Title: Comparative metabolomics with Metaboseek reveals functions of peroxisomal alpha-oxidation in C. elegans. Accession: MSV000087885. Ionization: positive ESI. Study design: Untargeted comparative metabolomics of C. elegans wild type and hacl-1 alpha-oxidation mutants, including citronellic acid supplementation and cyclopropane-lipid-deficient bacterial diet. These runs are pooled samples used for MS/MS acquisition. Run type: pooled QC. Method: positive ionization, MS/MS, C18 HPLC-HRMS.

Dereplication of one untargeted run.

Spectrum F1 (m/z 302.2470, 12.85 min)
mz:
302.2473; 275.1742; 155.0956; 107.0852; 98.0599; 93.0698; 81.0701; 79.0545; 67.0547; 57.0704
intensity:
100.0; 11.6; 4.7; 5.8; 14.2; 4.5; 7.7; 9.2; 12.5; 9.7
Fragment formulas: 98.0599 C5H8NO+, 67.0547 C5H7+. The ion is C20H32NO+.
Candidates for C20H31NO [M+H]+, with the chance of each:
CON=C1CCC2(C)C(CCC3C4CC=CC4(C)CCC32)C1, p=0.16
other, p=0.84

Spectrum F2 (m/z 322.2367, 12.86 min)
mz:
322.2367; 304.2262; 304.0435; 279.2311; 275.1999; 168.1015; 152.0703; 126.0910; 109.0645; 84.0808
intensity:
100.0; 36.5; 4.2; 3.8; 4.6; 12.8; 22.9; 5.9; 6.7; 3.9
Likely formula C19H31NO3 ([M+H]+, ion C19H32NO3+).

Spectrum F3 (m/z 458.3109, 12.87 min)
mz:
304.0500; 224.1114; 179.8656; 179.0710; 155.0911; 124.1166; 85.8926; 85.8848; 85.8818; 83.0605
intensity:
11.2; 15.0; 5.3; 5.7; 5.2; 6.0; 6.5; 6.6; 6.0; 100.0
No confident match or formula.

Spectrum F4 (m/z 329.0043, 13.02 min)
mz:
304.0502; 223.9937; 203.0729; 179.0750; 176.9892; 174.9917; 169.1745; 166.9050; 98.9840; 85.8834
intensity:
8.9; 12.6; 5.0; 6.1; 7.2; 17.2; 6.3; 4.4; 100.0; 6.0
Unknown.

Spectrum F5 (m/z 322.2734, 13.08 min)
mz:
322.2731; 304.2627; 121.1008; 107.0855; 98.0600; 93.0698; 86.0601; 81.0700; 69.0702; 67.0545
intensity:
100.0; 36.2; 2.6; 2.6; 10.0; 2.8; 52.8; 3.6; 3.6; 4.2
Main product ions: 304.2627 C20H34NO+, 98.0600 C5H8NO+, 86.0601 C4H8NO+, 67.0545 C5H7+. The ion is C20H36NO2+.
